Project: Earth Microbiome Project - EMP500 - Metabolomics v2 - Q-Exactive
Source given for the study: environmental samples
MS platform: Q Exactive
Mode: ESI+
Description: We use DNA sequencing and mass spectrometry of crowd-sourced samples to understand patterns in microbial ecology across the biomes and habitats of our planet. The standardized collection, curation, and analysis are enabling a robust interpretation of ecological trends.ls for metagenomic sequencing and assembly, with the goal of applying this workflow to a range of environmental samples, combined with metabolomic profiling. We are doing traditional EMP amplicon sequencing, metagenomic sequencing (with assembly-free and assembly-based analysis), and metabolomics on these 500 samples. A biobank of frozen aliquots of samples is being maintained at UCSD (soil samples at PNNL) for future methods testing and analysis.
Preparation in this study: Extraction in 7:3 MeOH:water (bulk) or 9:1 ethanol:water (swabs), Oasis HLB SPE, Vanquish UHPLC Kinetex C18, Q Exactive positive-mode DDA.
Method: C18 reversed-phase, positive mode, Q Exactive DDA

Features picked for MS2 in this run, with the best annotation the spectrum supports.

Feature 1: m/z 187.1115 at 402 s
91.0541 1
105.0699 2 C8H9+ (loss of C5H6O)
115.0539 1 C9H7+ (loss of C4H8O)
117.0698 27 C9H9+ (loss of C4H6O)
119.0853 2 C9H11+ (loss of C4H4O)
131.0855 8
144.0933 2
145.0647 15 C10H9O+ (loss of C3H6)
145.1011 14
159.0807 2 C11H11O+ (loss of C2H4)
159.1168 16
172.0881 6 C12H12O+•
172.1247 1
187.1116 100 C13H15O+ precursor
Annotation?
Composition C13H15O+; not identified further.

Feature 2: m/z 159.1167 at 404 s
91.0542 3
105.0698 3
115.0540 2
117.0698 96 C9H9+ (loss of C3H6)
131.0854 21
144.0933 5
159.1167 100
Best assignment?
Composition C12H15+; not identified further.

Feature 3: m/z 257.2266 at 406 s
81.0700 14 C6H9+
95.0855 21 C7H11+
109.1011 20 C8H13+
119.0855 12 C9H11+
133.1011 11
135.1167 13 C10H15+
145.1011 12
147.1168 18
149.1325 14 C11H17+
161.1324 21 C12H17+ (loss of C7H12)
175.1482 17 C13H19+ (loss of C6H10)
187.1481 13 C14H19+ (loss of C5H10)
201.1637 21 C15H21+ (loss of C4H8)
257.2261 100 C19H29+ precursor
Which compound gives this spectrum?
Composition C19H29+; not identified further.

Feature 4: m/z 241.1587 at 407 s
81.0700 28 C6H9+
119.0491 12 C8H7O+
143.0854 13 C11H11+ (loss of C6H10O)
145.1012 15
157.1011 11 C12H13+ (loss of C5H8O)
159.1168 13
171.1168 16 C13H15+ (loss of C4H6O)
181.1012 8 C14H13+ (loss of C3H8O)
185.0964 10 C13H13O+ (loss of C4H8)
185.1324 23 C14H17+ (loss of C3H4O)
197.1324 36 C15H17+ (loss of C2H4O)
199.1479 11 C15H19+ (loss of C2H2O)
223.1481 13 C17H19+ (loss of H2O)
241.1586 100 C17H21O+ precursor
Which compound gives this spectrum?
Composition C17H21O+; not identified further.

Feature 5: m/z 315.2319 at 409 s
109.1012 10 C8H13+
131.0854 10
133.1011 11
147.0804 13 C10H11O+
173.0961 48 C12H13O+
173.1322 10 C13H17+
187.1117 100 C13H15O+
199.1117 17 C14H15O+
213.1274 11 C15H17O+
227.1433 11 C16H19O+ (loss of C5H12O)
255.1746 16 C18H23O+ (loss of C3H8O)
255.2106 11 C19H27+ (loss of C2H4O2)
269.1899 29 C19H25O+ (loss of C2H6O)
315.2316 21 C21H31O2+ precursor
What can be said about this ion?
Composition C21H31O2+; not identified further.

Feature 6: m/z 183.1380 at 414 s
55.0547 12 C4H7+
57.0703 17 C4H9+
67.0546 9 C5H7+
68.9974 11 C3HO2+
69.0702 10 C5H9+
71.0130 65 C3H3O2+
71.0494 4 C4H7O+
81.0336 6 C5H5O+
81.0700 16 C6H9+
95.0855 12 C7H11+ (loss of C4H8O2)
99.0440 14 C5H7O2+ (loss of C6H12)
113.0596 27 C6H9O2+ (loss of C5H10)
127.0752 10 C7H11O2+ (loss of C4H8)
183.1378 100 C11H19O2+ precursor
Which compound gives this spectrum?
Composition C11H19O2+; not identified further.

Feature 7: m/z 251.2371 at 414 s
57.0339 30 C3H5O+
57.0703 29 C4H9+
67.0545 36 C5H7+
69.0701 29 C5H9+
71.0858 26 C5H11+
81.0700 57 C6H9+
83.0856 17 C6H11+
95.0855 96 C7H11+
109.1011 42 C8H13+
121.1011 21
169.1586 100 C11H21O+ (loss of C6H10)
195.1167 19
209.1323 39
251.2366 87 C17H31O+ precursor
Which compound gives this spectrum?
Composition C17H31O+; not identified further. Class: Organooxygen compounds.

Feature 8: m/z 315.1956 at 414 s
107.0855 5 C8H11+
131.0855 7
147.0804 12 C10H11O+
149.0961 5 C10H13O+
171.0803 7 C12H11O+
173.0961 5 C12H13O+
187.1117 100 C13H15O+
199.1117 10 C14H15O+
213.1274 9 C15H17O+
227.1432 11 C16H19O+ (loss of C4H8O2)
251.1794 6 C19H23+ (loss of CH2O2 + H2O)
269.1898 25 C19H25O+ (loss of CH2O2)
297.1851 6
315.1953 74 C20H27O3+ precursor
Best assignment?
Formula C20H26O3, ion [M+H]+. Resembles 1,4a-dimethyl-9-oxo-7-propan-2-yl-3,4,10,10a-tetrahydro-2H-phenanthrene-1-carboxylic acid (CC(C)c1ccc2c(c1)C(=O)CC1C(C)(C(=O)O)CCCC21C) but not peak for peak; possibly an isomer. Belongs to Prenol lipids.

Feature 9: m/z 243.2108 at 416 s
95.0855 11 C7H11+
105.0699 8 C8H9+
109.1012 8 C8H13+
131.0854 11
133.1011 9
145.1010 13
147.1168 11
159.1168 16
161.1325 12 C12H17+ (loss of C6H10)
173.1324 15 C13H17+ (loss of C5H10)
187.1480 14 C14H19+ (loss of C4H8)
197.1324 8
201.1274 8
243.2106 100 C18H27+ precursor
Which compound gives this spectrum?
Composition C18H27+; not identified further.

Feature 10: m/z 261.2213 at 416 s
67.0546 12 C5H7+
79.0544 11 C6H7+
81.0700 19 C6H9+
93.0699 17 C7H9+
95.0855 24 C7H11+
107.0855 16 C8H11+
109.1012 11 C8H13+
121.1011 20
131.0855 13
135.1167 16 C10H15+
149.0960 11 C10H13O+
173.1323 11 C13H17+ (loss of C5H12O)
243.2106 35 C18H27+ (loss of H2O)
261.2211 100 C18H29O+ precursor
Which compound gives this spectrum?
Composition C18H29O+; not identified further. Class: Fatty Acyls.

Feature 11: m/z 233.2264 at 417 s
67.0545 28 C5H7+
79.0544 18 C6H7+
81.0700 36 C6H9+
93.0699 33 C7H9+
95.0855 35 C7H11+
107.0855 22 C8H11+
109.1012 14 C8H13+
121.1011 100
135.1167 55 C10H15+ (loss of C7H14)
137.1322 8 C10H17+ (loss of C7H12)
149.1324 21 C11H17+ (loss of C6H12)
151.1483 10 C11H19+ (loss of C6H10)
173.1326 8
233.2261 66 C17H29+ precursor
Annotation?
Composition C17H29+; not identified further.

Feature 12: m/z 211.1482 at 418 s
81.0700 4 C6H9+
95.0855 3
117.0698 3
129.0697 3
131.0854 6
141.0698 8 C11H9+ (loss of C5H10)
143.0854 3
155.0854 86 C12H11+ (loss of C4H8)
169.1011 26 C13H13+ (loss of C3H6)
183.1167 8 C14H15+ (loss of C2H4)
196.1243 2
211.1480 100 C16H19+ precursor
Identity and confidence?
Composition C16H19+; not identified further.

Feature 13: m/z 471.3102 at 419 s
93.0699 12 C7H9+
95.0855 22 C7H11+
109.1011 13 C8H13+
133.1011 13
145.1010 12
159.1169 26
173.1322 19 C13H17+
187.1118 81 C13H15O+
201.1271 15 C14H17O+
209.1324 16 C16H17+
223.1481 15 C17H19+
265.1950 100 C20H25+
283.2056 64 C20H27O+
453.2987 59 C29H41O4+ (loss of H2O)
Best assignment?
Composition C29H43O5+; not identified further. Class: Prenol lipids.

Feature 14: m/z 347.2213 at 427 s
95.0855 28 C7H11+
107.0854 41 C8H11+
109.1012 40 C8H13+
121.1011 26
123.1168 23 C9H15+
133.1010 40
159.1168 25
185.1323 27 C14H17+
241.1949 95 C18H25+
251.1795 23 C19H23+ (loss of C2H8O4)
269.1898 34 C19H25O+ (loss of C2H6O3)
287.2005 100 C19H27O2+ (loss of C2H4O2)
301.2157 87 C20H29O2+ (loss of CH2O2)
347.2208 52 C21H31O4+ precursor
What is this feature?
Composition C21H31O4+; not identified further. Class: Prenol lipids.

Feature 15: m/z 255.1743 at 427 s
95.0855 23 C7H11+
109.1012 29 C8H13+
131.0855 40
133.1011 27
143.0854 15 C11H11+
145.1010 17
147.1167 66
157.1012 16 C12H13+ (loss of C6H10O)
159.1168 41
171.1167 15 C13H15+ (loss of C5H8O)
173.1324 100 C13H17+ (loss of C5H6O)
185.1324 51 C14H17+ (loss of C4H6O)
199.1481 33 C15H19+ (loss of C3H4O)
255.1743 65 C18H23O+ precursor
What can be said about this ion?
Composition C18H23O+; not identified further.

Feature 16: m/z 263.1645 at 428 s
55.0547 22 C4H7+
57.0703 6 C4H9+
69.0702 7 C5H9+
123.0439 100 C7H7O2+
137.0596 13 C8H9O2+
149.0596 43 C9H9O2+
151.0389 10 C8H7O3+
161.0596 53 C10H9O2+
163.0752 19 C10H11O2+
165.0545 17 C9H9O3+ (loss of C7H14)
175.0753 33 C11H11O2+ (loss of C5H12O)
189.0910 7 C12H13O2+ (loss of C4H10O)
245.1534 8 C16H21O2+ (loss of H2O)
263.1634 99 C16H23O3+ precursor
What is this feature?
Composition C16H23O3+; not identified further.

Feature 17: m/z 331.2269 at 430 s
95.0855 8 C7H11+
107.0855 14 C8H11+
109.1012 11 C8H13+
121.1012 20
145.1011 21
149.0961 43 C10H13O+
171.1168 13 C13H15+
197.1323 13 C15H17+
203.1064 8 C13H15O2+
215.1432 8 C15H19O+
253.1950 80 C19H25+ (loss of C2H6O3)
271.2055 66 C19H27O+ (loss of C2H4O2)
313.2161 8 C21H29O2+ (loss of H2O)
331.2264 100 C21H31O3+ precursor
Annotation?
Composition C21H31O3+; not identified further. Class: Prenol lipids.

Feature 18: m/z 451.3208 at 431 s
81.0700 48 C6H9+
93.0699 64 C7H9+
95.0854 42 C7H11+
107.0853 53 C8H11+
109.1011 69 C8H13+
133.1011 91
135.1169 74 C10H15+
145.1011 55
147.1171 39
171.1167 100 C13H15+
173.1325 52 C13H17+
187.1112 36
189.1272 41
299.2012 40
Best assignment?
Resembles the [M+H-H2O]+ spectrum of enoxolone (CC1(C(=O)O)CCC2(C)CCC3(C)C(=CC(=O)C4C5(C)CCC(O)C(C)(C)C5CCC43C)C2C1, m/z 453.3363); the precursor differs by -H2. Ion formula C30H43O3+. Treat the relationship as a lead only.

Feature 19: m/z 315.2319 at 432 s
109.1012 5 C8H13+
121.1012 5
131.0856 5
133.1011 7
147.0804 9 C10H11O+
147.1168 7
171.0804 6 C12H11O+
187.1117 100 C13H15O+
199.1116 9 C14H15O+
213.1273 8 C15H17O+
227.1432 9 C16H19O+ (loss of C5H12O)
255.2106 27 C19H27+ (loss of C2H4O2)
269.1899 20 C19H25O+ (loss of C2H6O)
315.2314 12 C21H31O2+ precursor
What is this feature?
Composition C21H31O2+; not identified further.

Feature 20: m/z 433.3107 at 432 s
95.0854 3
105.0698 13 C8H9+
109.1012 8 C8H13+
117.0697 3
131.0855 23
133.1011 100
145.1011 3
147.1168 7
159.1168 6
171.1165 3
173.1324 39 C13H17+
185.1323 5 C14H17+
255.2105 8 C19H27+
387.3049 4 C29H39+ (loss of CH2O2)
Annotation?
Composition C30H41O2+; not identified further.

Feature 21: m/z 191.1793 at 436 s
67.0546 3 C5H7+
69.0702 12 C5H9+
81.0700 6 C6H9+
83.0856 8 C6H11+
93.0699 11 C7H9+ (loss of C7H14)
95.0855 35 C7H11+ (loss of C7H12)
97.1012 4 C7H13+ (loss of C7H10)
107.0855 21 C8H11+ (loss of C6H12)
109.1012 32 C8H13+ (loss of C6H10)
121.1011 33
123.1166 4 C9H15+ (loss of C5H8)
135.1167 53 C10H15+ (loss of C4H8)
149.1324 27 C11H17+ (loss of C3H6)
191.1793 100 C14H23+ precursor
Identity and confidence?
Composition C14H23+; not identified further.

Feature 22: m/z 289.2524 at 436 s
81.0700 20 C6H9+
93.0699 13 C7H9+
95.0855 33 C7H11+
107.0855 18 C8H11+
109.1011 23 C8H13+
121.1011 24
133.1011 13
135.1167 26 C10H15+
147.1168 13
149.1324 13 C11H17+
191.1792 100 C14H23+ (loss of C6H10O)
243.2106 22 C18H27+ (loss of C2H6O)
271.2055 18
289.2519 28 C20H33O+ precursor
Annotation?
Composition C20H33O+; not identified further.

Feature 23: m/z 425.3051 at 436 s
69.0702 100 C5H9+
81.0700 75 C6H9+
83.0857 47 C6H11+
95.0855 77 C7H11+
107.0855 56 C8H11+
109.1012 67 C8H13+
119.0855 38 C9H11+
121.1011 39
133.1012 52
147.1168 39
159.1168 41
173.1327 39 C13H17+
407.2945 60 C28H39O2+ (loss of H2O)
425.3074 44 C28H41O3+ precursor
Annotation?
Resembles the [M+H-H2O]+ spectrum of enoxolone (CC1(C(=O)O)CCC2(C)CCC3(C)C(=CC(=O)C4C5(C)CCC(O)C(C)(C)C5CCC43C)C2C1, m/z 453.3363); the precursor differs by -C2H4. That gives C28H41O3+. The scaffold is a hypothesis.

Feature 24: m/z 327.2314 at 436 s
95.0856 13 C7H11+
107.0855 10 C8H11+
109.1011 9 C8H13+
121.1010 10
159.1166 11
185.0955 12 C13H13O+
197.1323 15 C15H17+
199.1482 8 C15H19+
211.1477 12 C16H19+
225.1276 10 C16H17O+
252.1871 14 C19H24+•
267.1747 27 C19H23O+ (loss of C3H8O)
267.2104 100 C20H27+ (loss of C2H4O2)
327.2319 84 C22H31O2+ precursor
Annotation?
Composition C22H31O2+; not identified further.

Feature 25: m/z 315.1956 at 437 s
109.1011 5
123.1167 5
133.1011 5
147.0803 9 C10H11O+
149.0960 7
171.0803 6 C12H11O+
187.1116 100 C13H15O+
199.1116 10 C14H15O+
213.1273 8 C15H17O+
227.1430 10 C16H19O+ (loss of C4H8O2)
251.1793 5 C19H23+ (loss of CH2O2 + H2O)
255.2106 11
269.1898 22 C19H25O+ (loss of CH2O2)
315.1957 70 C20H27O3+ precursor
Which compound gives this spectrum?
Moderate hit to 1,4a-dimethyl-9-oxo-7-propan-2-yl-3,4,10,10a-tetrahydro-2H-phenanthrene-1-carboxylic acid, CC(C)c1ccc2c(c1)C(=O)CC1C(C)(C(=O)O)CCCC21C; C20H26O3 as [M+H]+. The formula is firmer than the structure. Compound class: Prenol lipids.

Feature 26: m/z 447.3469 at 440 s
69.0702 34 C5H9+
81.0700 40 C6H9+
93.0699 27 C7H9+
95.0855 52 C7H11+
107.0855 34 C8H11+
109.1011 51 C8H13+
121.1012 55
133.1011 22
135.1167 43 C10H15+
147.1168 20
149.1325 100 C11H17+
163.1481 31 C12H19+
177.1638 27 C13H21+
189.1121 29 C9H17O4+
What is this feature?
Composition C28H47O4+; not identified further.

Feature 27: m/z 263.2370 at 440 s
67.0545 50 C5H7+
69.0702 16 C5H9+
81.0700 83 C6H9+
83.0856 17 C6H11+
93.0698 20 C7H9+
95.0855 88 C7H11+
107.0853 18 C8H11+
109.1011 63 C8H13+
121.1010 22
123.1167 30 C9H15+
133.1010 19
147.1167 17
245.2262 40 C18H29+ (loss of H2O)
263.2367 100 C18H31O+ precursor
What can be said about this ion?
Composition C18H31O+; not identified further.

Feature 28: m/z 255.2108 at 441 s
81.0700 7 C6H9+
95.0855 9 C7H11+
109.1011 12 C8H13+
131.0855 9
133.1011 9
143.0855 7 C11H11+
145.1011 17
147.1167 11
159.1168 16
171.1168 8 C13H15+ (loss of C6H12)
173.1324 19 C13H17+ (loss of C6H10)
185.1324 11 C14H17+ (loss of C5H10)
199.1480 19 C15H19+ (loss of C4H8)
255.2106 100 C19H27+ precursor
What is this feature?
Composition C19H27+; not identified further.

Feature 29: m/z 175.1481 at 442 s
67.0546 2 C5H7+
69.0702 6 C5H9+
79.0544 4 C6H7+ (loss of C7H12)
81.0700 23 C6H9+ (loss of C7H10)
91.0542 10 C7H7+ (loss of C6H12)
93.0699 8 C7H9+ (loss of C6H10)
95.0855 26 C7H11+ (loss of C6H8)
105.0699 30 C8H9+ (loss of C5H10)
107.0855 19 C8H11+ (loss of C5H8)
119.0855 48 C9H11+ (loss of C4H8)
131.0854 2
133.1011 40
147.1167 15
175.1481 100 C13H19+ precursor
What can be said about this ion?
Composition C13H19+; not identified further.

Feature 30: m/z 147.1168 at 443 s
55.0547 4 C4H7+ (loss of C7H8)
64.9276 3
67.0546 6 C5H7+ (loss of C6H8)
79.0543 4 C6H7+ (loss of C5H8)
81.0700 4 C6H9+ (loss of C5H6)
91.0542 38 C7H7+ (loss of C4H8)
93.0698 4 C7H9+ (loss of C4H6)
105.0699 63 C8H9+ (loss of C3H6)
119.0491 12
119.0855 51 C9H11+ (loss of C2H4)
123.9643 15
124.0148 3
145.1010 3
147.1167 100
Identity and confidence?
Composition C11H15+; not identified further.
